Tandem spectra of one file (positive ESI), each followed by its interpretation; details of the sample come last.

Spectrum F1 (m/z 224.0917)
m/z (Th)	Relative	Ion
91.0552	9	C7H7+
110.0716	7
115.0547	49	C9H7+
117.0695	18	C9H9+
123.0461	13
132.0813	18	C9H10N+
133.0641	17	C9H9O+
135.0431	8
139.0399	9	C7H7O3+
143.0501	32	C10H7O+
145.0646	12	C10H9O+
147.0466	7
151.0769	21
152.0769	8
160.0758	22	C10H10NO+
161.0602	100	C10H9O2+
162.0621	14
163.0613	6
176.0703	21	C10H10NO2+
178.0856	49	C10H12NO2+
180.1025	6	C10H14NO2+
224.0899	6	C11H14NO4+ (precursor)
Annotation: Ion C11H14NO4+, likely [M+H]+ of C11H13NO4; structure open. It comes off at 20 s.
Possible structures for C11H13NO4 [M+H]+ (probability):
- 0.33 CC1(C(=O)O)NCCc2cc(O)c(O)cc21
- 0.17 CC1NC(C(=O)O)Cc2cc(O)c(O)cc21
- 0.50 something else

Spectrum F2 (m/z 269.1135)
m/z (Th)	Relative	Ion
106.0676	9
117.0704	6	C9H9+
124.0397	5	C6H6NO2+
132.0795	3
133.0888	7
134.0966	100	C9H12N+
135.1032	7
160.0757	24	C10H10NO+
161.1091	10
178.0868	93	C10H12NO2+
179.0881	9
205.0964	35
Annotation: Ion C12H17N2O5+, likely [M+H]+ of C12H16N2O5; structure open. Class: Carboxylic acids and derivatives. It comes off at 105 s.
Possible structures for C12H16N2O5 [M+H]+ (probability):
- 0.19 NC(CCCCn1c(C=O)ccc1C(=O)O)C(=O)O (in silico)
- 0.81 something else

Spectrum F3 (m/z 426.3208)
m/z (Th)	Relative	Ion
145.1012	7	C11H13+
147.1163	6	C11H15+
159.1167	5	C12H15+
161.1329	3
185.1340	3
199.1486	5	C15H19+
213.1639	14	C16H21+
227.1417	5
227.1804	6	C17H23+
245.1555	10
247.1672	3
254.2016	7
259.1689	6
273.1829	3
319.2419	4
337.2511	8
355.2632	100	C24H35O2+
356.2655	26
373.2731	7	C24H37O3+
Annotation: cholic acid, CC(CCC(=O)O)C1CCC2C3C(O)CC4CC(O)CCC4(C)C3CC(O)C12C or a close isomer (C24H40O5, [M+NH4]+). Class: Steroids and steroid derivatives. It comes off at 312 s.
Possible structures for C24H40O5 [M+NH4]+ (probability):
- 0.44 cholic acid, CC(CCC(=O)O)C1CCC2C3C(O)CC4CC(O)CCC4(C)C3CC(O)C12C
- 0.10 Muricholic acid, CC(CCC(=O)O)C1CCC2C3C(O)C(O)C4CC(O)CCC4(C)C3CCC12C
- 0.07 CC(CCC(=O)O)C1C(O)CC2C3C(O)CC4CCCCC4(C)C3CC(O)C21C
- 0.05 CC(CCC(=O)O)C1CC(O)C2C3CCC4CC(O)CCC4(C)C3C(O)CC12C
- 0.04 1,3,12-Trihydroxycholan-24-oic acid, CC(CCC(=O)O)C1CCC2C3CCC4CC(O)CC(O)C4(C)C3CC(O)C12C
- 0.30 something else

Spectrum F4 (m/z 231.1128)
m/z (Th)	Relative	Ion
115.0549	5	C9H7+
117.0680	5
118.0664	14
129.0692	8	C10H9+
130.0655	27	C9H8N+ indolylmethyl (quinolinium)
131.0666	5
141.0681	7
142.0660	5	C10H8N+
143.0732	97	C10H9N+•
144.0783	32
146.0617	17
147.0650	5
154.0654	19	C11H8N+
156.0811	20	C11H10N+
157.0881	17	C11H11N+•
158.0964	100	C11H12N+
159.0994	18
167.0731	22	C12H9N+•
168.0809	58	C12H10N+
169.0873	10
188.0697	8
196.0747	7
Annotation: Neutral formula C13H14N2O2 ([M+H]+); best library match Tetrahydroharman-3-carboxylic acid, SMILES CC1NC(C(=O)O)Cc2c1[nH]c1ccccc21. Belongs to Harmala alkaloids. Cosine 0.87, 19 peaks. It comes off at 97 s.

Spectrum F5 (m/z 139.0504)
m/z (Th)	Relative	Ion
93.0460	99
93.0835	4
94.0500	19
95.0413	3
95.0611	23	C5H7N2+
107.0629	4
110.0348	13
110.0657	3
112.0407	4
119.0348	6
121.0403	100	C6H5N2O+
122.0427	15
137.0518	3
139.0496	18	C6H7N2O2+ (precursor)
Annotation: Level 2: Urocanic acid | C6H6N2O2 | [M+H]+ | C(=CC(=O)O)c1c[nH]cn1. Class: Organoheterocyclic compounds / Azoles. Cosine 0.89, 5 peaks. It comes off at 16 s.

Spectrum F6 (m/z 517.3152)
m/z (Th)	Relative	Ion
145.1018	35	C11H13+
147.1173	33	C11H15+
157.1022	24	C12H13+
159.1157	25
161.1327	37	C12H17+
163.1477	30	C12H19+
173.1316	91
175.1475	100	C13H19+
187.1475	52	C14H19+
189.1282	31	C13H17O+
191.1441	31	C13H19O+
205.1229	27	C13H17O2+
215.1433	42	C15H19O+
219.1380	28	C14H19O2+
221.1533	58	C14H21O2+
233.1538	56	C15H21O2+
379.2996	28	C27H39O+
407.2935	74	C28H39O2+
409.3083	26
425.3043	66	C28H41O3+
435.2896	78	C29H39O3+
453.3028	59
Annotation: Ion C30H45O7+, likely [M+H]+ of C30H44O7; structure open. It comes off at 318 s.

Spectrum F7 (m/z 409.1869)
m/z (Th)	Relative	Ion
118.0665	3
144.0816	6	C10H10N+
146.0599	29	C9H8NO+
159.0918	5	C10H11N2+
188.0707	100	C11H10NO2+
189.0746	10
205.0972	7	C11H13N2O2+
Annotation: Composition C22H25N4O4+; not identified further. Class: Indoles and derivatives. It comes off at 49 s.
Possible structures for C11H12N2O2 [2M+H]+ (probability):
- 0.30 Tryptophan, NC(Cc1c[nH]c2ccccc12)C(=O)O
- 0.70 something else

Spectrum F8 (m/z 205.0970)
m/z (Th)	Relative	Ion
91.0554	8
115.0545	26	C9H7+
116.0591	4
117.0581	20	C8H7N+•
118.0655	100	C8H8N+ (*c1c[nH]c2ccccc12)
119.0690	10
130.0656	20	C9H8N+ indolylmethyl (quinolinium)
132.0811	29	C9H10N+ (*Cc1c[nH]c2ccccc12)
133.0845	3
142.0652	27	C10H8N+
143.0728	55	C10H9N+•
144.0802	36	C10H10N+
145.0842	5
146.0601	63	C9H8NO+
147.0630	7
159.0916	11	C10H11N2+ tryptophan immonium
160.0765	3
170.0601	17	C11H8NO+
188.0705	8	C11H10NO2+
Annotation: Putatively Tryptophan (C11H12N2O2, [M+H]+): c1cccc2[nH]cc(CC(N)C(=O)O)c12. Compound class: Indoles and derivatives. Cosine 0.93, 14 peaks. It comes off at 47 s.

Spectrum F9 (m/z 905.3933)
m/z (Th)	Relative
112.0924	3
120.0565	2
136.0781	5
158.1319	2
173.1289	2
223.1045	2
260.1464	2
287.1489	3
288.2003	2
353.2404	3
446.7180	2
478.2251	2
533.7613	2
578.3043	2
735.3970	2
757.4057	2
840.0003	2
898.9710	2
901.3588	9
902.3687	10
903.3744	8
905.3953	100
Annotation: No annotation. It comes off at 281 s.

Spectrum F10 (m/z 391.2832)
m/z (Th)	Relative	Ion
105.0687	11
107.0844	9
131.0860	9	C10H11+
133.1015	21	C10H13+
135.1162	13	C10H15+
143.0860	9	C11H11+
145.1006	13	C11H13+
147.1171	13	C11H15+
159.1172	45	C12H15+
161.1325	11	C12H17+
173.1323	15	C13H17+
177.1269	10	C12H17O+
185.1307	12
199.1470	20
201.1636	12	C15H21+
213.1632	19	C16H21+
247.1699	9	C16H23O2+
319.2425	11	C24H31+
337.2519	27	C24H33O+
355.2628	100	C24H35O2+
356.2654	18
373.2722	12
Annotation: Ion C24H39O4+, likely [M+H]+ of C24H38O4; structure open. Class: Steroids and steroid derivatives. It comes off at 297 s.
Possible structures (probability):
- 0.16 CC(CCC(=O)O)C1CCC2C3CC(=O)C4CC(O)CCC4(C)C3CCC12C as [M+H]+
- 0.06 3beta,7beta-Dihydroxychol-5-en-24-oic Acid, CC(CCC(=O)O)C1CCC2C3C(O)C=C4CC(O)CCC4(C)C3CCC12C as [M+H]+
- 0.04 Muricholic acid, CC(CCC(=O)O)C1CCC2C3C(O)C(O)C4CC(O)CCC4(C)C3CCC12C as [M+H-H2O]+
- 0.04 12alpha-hydroxy-3-oxo-5beta-cholan-24-oate, CC(CCC(=O)O)C1CCC2C3CCC4CC(=O)CCC4(C)C3CC(O)C12C as [M+H]+
- 0.70 something else

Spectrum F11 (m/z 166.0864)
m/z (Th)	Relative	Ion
91.0551	11	C7H7+
93.0708	5	C7H9+
103.0548	100	C8H7+
104.0582	12
118.0659	3
119.0722	3
120.0810	98	C8H10N+
121.0844	12
Annotation: Composition C9H12NO2+; not identified further. It comes off at 26 s.

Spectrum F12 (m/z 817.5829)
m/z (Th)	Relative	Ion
159.1176	4	C12H15+
213.1651	3
319.2386	3
337.2562	10
355.2633	100	C24H35O2+
356.2680	24
373.2741	62	C24H37O3+
374.2766	15
391.2821	15
392.2863	5
Annotation: Composition C48H81O10+; not identified further. Class: Steroids and steroid derivatives. It comes off at 299 s.
Possible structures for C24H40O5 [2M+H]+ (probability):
- 0.30 cholic acid, CC(CCC(=O)O)C1CCC2C3C(O)CC4CC(O)CCC4(C)C3CC(O)C12C
- 0.70 something else

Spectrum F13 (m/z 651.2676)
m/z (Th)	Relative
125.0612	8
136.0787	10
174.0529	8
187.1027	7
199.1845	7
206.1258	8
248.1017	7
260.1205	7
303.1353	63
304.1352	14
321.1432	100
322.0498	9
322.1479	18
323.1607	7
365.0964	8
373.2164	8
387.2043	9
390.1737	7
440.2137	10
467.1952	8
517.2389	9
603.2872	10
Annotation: Unassigned. It comes off at 195 s.

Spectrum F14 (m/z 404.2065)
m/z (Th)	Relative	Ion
91.0572	5
93.0707	17	C7H9+
105.0704	100	C8H9+
106.0731	7
111.0441	8	C6H7O2+
121.0652	63	C8H9O+
122.0685	4
129.0543	8	C6H9O3+
147.0634	5
Annotation: Ion C22H30NO6+, likely [M+NH4]+ of C22H26O6; structure open. It comes off at 315 s.
Possible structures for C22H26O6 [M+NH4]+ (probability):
- 0.47 Cc1ccc(C2OC3COC(c4ccc(C)cc4)OC3C(C(O)CO)O2)cc1
- 0.09 Cc1ccc(C2OCC(C(O)C(O)C3COC(c4ccc(C)cc4)O3)O2)cc1
- 0.04 Cc1ccccc1C1OC2COC(c3ccccc3C)OC2C(C(O)CO)O1
- 0.03 Cc1ccc(C2OCC(C3OC(c4ccc(C)cc4)OC3C(O)CO)O2)cc1
- 0.37 something else

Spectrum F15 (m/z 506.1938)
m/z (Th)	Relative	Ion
121.0651	8	C8H9O+
136.0775	25
141.1047	7
156.0759	8
169.0607	9	C7H9N2O3+
252.1023	28	C16H14NO2+
254.1145	23	C11H16N3O4+
255.1187	10
269.1275	66
270.1317	24
281.0777	9	C12H13N2O6+
286.1028	8	C11H16N3O6+
298.1069	35	C17H16NO4+
301.1193	10	C16H17N2O4+
315.1326	100	C14H21NO7+•
316.1347	26
341.1476	8
366.1376	7
416.1565	8
433.1753	16	C25H25N2O5+
461.1713	22	C26H25N2O6+
478.1914	17
Annotation: Ion C27H28N3O7+, likely [M+H]+ of C27H27N3O7; structure open. Class: Carboxylic acids and derivatives. It comes off at 161 s.
Possible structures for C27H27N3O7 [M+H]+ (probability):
- 0.14 NC1Cc2ccc(O)c(c2)Oc2ccc(cc2)CC(C(=O)O)NC(=O)C(Cc2ccc(O)cc2)NC1=O (in silico)
- 0.03 NC1Cc2ccc(cc2)Oc2cc(ccc2O)CC(C(=O)O)N=C(O)C(Cc2ccc(O)cc2)N=C1O (in silico)
- 0.83 something else

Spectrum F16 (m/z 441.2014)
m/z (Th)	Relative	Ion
117.0352	3
145.0284	30	C9H5O2+
146.0305	5
149.0607	4
177.0548	100	C10H9O3+ feruloyl acylium
178.0602	10
265.1535	13
Annotation: [M+H]+ of C24H28N2O6: Diferuloyl putrescine, COc1cc(C=CC(=O)NCCCCNC(=O)C=Cc2ccc(O)c(OC)c2)ccc1O. Class: Cinnamic acids and derivatives. It comes off at 239 s.
Possible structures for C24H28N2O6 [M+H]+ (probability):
- 0.91 Diferuloyl putrescine, COc1cc(C=CC(=O)NCCCCNC(=O)C=Cc2ccc(O)c(OC)c2)ccc1O
- 0.09 something else

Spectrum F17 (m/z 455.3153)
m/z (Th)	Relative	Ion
95.0864	18	C7H11+
107.0860	26	C8H11+
111.0799	38	C7H11O+
119.0883	22
123.0805	100	C8H11O+
133.1017	20	C10H13+
135.1170	16	C10H15+
137.0972	20	C9H13O+
145.1004	18	C11H13+
147.1154	20
159.1174	32	C12H15+
161.1351	21
165.1277	20	C11H17O+
171.1167	16	C13H15+
173.1352	20
175.1467	14
187.1464	20
191.1437	22	C13H19O+
199.1478	14	C15H19+
203.1401	14
257.1921	14
455.3149	25	C29H43O4+ (precursor)
Annotation: Composition C29H43O4+; not identified further. It comes off at 346 s.

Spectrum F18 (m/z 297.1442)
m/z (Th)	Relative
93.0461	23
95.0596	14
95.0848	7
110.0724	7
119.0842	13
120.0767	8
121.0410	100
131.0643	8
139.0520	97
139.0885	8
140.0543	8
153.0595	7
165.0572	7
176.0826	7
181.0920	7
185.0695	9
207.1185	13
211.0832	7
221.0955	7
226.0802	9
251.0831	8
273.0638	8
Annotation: Unassigned. It comes off at 159 s.

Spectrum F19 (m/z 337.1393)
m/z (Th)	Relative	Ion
98.0245	10	C4H4NO2+
118.0647	12	C8H8N+
130.0639	41
132.0826	21
142.0479	18
144.0803	47	C10H10N+
146.0595	76	C9H8NO+
156.0809	40	C11H10N+
167.0741	9
168.0791	14	C9H12O3+•
170.0612	26	C11H8NO+
183.0917	19	C12H11N2+
188.0702	100	C11H10NO2+
196.0724	9
210.0892	8
212.0725	9
225.1043	8
228.0960	12
229.0959	15	C10H15NO5+•
246.1211	9
272.1073	7
302.1023	19	C16H16NO5+
Annotation: Ion C16H21N2O6+, likely [M+H]+ of C16H20N2O6; structure open. It comes off at 52 s.
Possible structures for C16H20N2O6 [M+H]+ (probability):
- 0.11 NC(Cc1cn(C2OCC(O)C(O)C2O)c2ccccc12)C(=O)O
- 0.09 NC(Cc1cn(C2OC(CO)C(O)C2O)c2ccccc12)C(=O)O (in silico)
- 0.08 O=C(O)C1Cc2c([nH]c3ccccc23)C(C(O)C(O)C(O)CO)N1
- 0.07 NC(Cc1c(C2OCC(O)C(O)C2O)[nH]c2ccccc12)C(=O)O
- 0.65 something else

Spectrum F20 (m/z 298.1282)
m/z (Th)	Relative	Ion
87.0323	5
91.0554	7
103.0546	9	C8H7+
105.0698	8	C8H9+
120.0809	33	C8H10N+
130.0650	24	C9H8N+
131.0568	13
132.0814	28	C9H10N+
133.0825	6
134.0961	5	C9H12N+
144.0802	22	C10H10N+
156.0818	14	C11H10N+
162.0914	12	C10H12NO+
168.0814	5	C12H10N+
170.0965	5	C12H12N+
174.0897	5
198.0920	10	C13H12NO+
216.1019	21	C13H14NO2+
234.1129	100	C13H16NO3+
235.1154	19
262.1068	26	C14H16NO4+
280.1180	9	C14H18NO5+
Annotation: Ion C14H20NO6+, likely [M+H]+ of C14H19NO6; structure open. Class: Carboxylic acids and derivatives. It comes off at 29 s.
Possible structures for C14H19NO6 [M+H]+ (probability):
- 0.28 O=C(O)C(Cc1ccccc1)NCC1(O)OCC(O)C1O
- 0.05 O=CC(NC(Cc1ccccc1)C(=O)O)C(O)C(O)CO (in silico)
- 0.03 O=C(O)C(Cc1ccccc1)N=CC(O)C(O)C(O)CO (in silico)
- 0.64 something else

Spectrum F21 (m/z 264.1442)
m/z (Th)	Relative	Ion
86.0977	8
87.0330	8
98.0967	4
108.0460	3
114.0567	3
126.0548	4	C6H8NO2+
128.1078	11	C7H14NO+
131.0578	14
132.1022	11	C6H14NO2+
144.0655	5	C6H10NO3+
182.1179	32	C10H16NO2+
190.0704	3
200.1284	100	C10H18NO3+
201.1310	13
218.1375	3
228.1219	20
229.1252	3
246.1331	5	C11H20NO5+
Annotation: Ion C11H22NO6+, likely [M+H]+ of C11H21NO6; structure open. Class: Carboxylic acids and derivatives. It comes off at 23 s.
Possible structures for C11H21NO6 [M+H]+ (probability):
- 0.19 CC(C)CC(NCC(=O)C(O)C(O)CO)C(=O)O
- 0.16 CC(C)CC(NCC1(O)OCC(O)C1O)C(=O)O (in silico)
- 0.65 something else

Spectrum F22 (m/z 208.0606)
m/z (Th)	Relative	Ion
116.0497	20	C8H6N+
134.0609	17	C8H8NO+
144.0445	36	C9H6NO+
145.0490	8
148.0398	4
162.0545	100	C9H8NO2+
163.0591	14
Annotation: Ion C10H10NO4+, likely [M+H]+ of C10H9NO4; structure open. Class: Indoles and derivatives. It comes off at 78 s.
Possible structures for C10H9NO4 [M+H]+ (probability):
- 0.14 2-(7-hydroxy-2-oxo-1,3-dihydroindol-3-yl)acetic acid, O=C(O)CC1C(=O)Nc2c(O)cccc21
- 0.05 2-(6-hydroxy-2-oxo-1,3-dihydroindol-3-yl)acetic acid, O=C(O)CC1C(=O)Nc2cc(O)ccc21
- 0.03 2-(5-hydroxy-2-oxo-1,3-dihydroindol-3-yl)acetic acid, O=C(O)CC1C(=O)Nc2ccc(O)cc21 (in silico)
- 0.78 something else

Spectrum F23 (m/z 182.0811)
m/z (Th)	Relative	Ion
91.0553	100
92.0589	9
95.0501	39	C6H7O+ (*c1ccc(O)cc1)
96.0541	4
107.0496	27	C7H7O+ hydroxybenzyl
109.0653	4
117.0577	5
118.0652	9
119.0496	67	C8H7O+
120.0523	7
123.0444	35	C7H7O2+
124.0477	4
136.0757	52	C8H10NO+ tyrosine immonium
137.0791	6
147.0463	4
Annotation: Putatively Tyrosine (C9H11NO3, [M+H]+): NC(Cc1ccc(O)cc1)C(=O)O. Class: Carboxylic acids and derivatives. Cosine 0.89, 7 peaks. It comes off at 20 s.

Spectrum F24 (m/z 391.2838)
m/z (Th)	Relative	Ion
105.0690	9	C8H9+
107.0882	10
133.1008	14	C10H13+
145.1009	58	C11H13+
147.1176	16	C11H15+
149.1320	20	C11H17+
157.1012	12	C12H13+
159.1170	21	C12H15+
161.1314	16
171.1172	9	C13H15+
199.1481	39	C15H19+
201.1644	23	C15H21+
213.1636	23	C16H21+
215.1787	22	C16H23+
227.1783	17
309.2574	100	C23H33+
310.2594	21
319.2427	12	C24H31+
337.2520	21	C24H33O+
355.2624	45	C24H35O2+
356.2649	15
373.2740	10	C24H37O3+
Annotation: Putatively 12-Ketolithocholic acid (C24H38O4, [M+H]+): CC(CCC(=O)O)C1CCC2C3CCC4CC(O)CCC4(C)C3CC(=O)C12C. Belongs to Steroids and steroid derivatives. It comes off at 339 s.

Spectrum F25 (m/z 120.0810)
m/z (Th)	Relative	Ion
77.0394	14	C6H5+
91.0547	45	C7H7+
92.0596	6
102.0471	14	C8H6+•
103.0544	100	C8H7+
104.0568	12
117.0577	7
118.0649	10
120.0809	20	C8H10N+ (precursor)
Annotation: Composition C8H10N+; not identified further. It comes off at 28 s.

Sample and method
Source: Mus musculus
Instrument: impact
Study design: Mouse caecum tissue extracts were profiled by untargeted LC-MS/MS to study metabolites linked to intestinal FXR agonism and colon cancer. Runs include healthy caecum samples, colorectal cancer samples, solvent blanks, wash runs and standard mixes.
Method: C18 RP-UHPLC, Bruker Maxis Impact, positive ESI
Health: healthy
Material: caecum tissue
Extract: methanol-water (1:1)
Study: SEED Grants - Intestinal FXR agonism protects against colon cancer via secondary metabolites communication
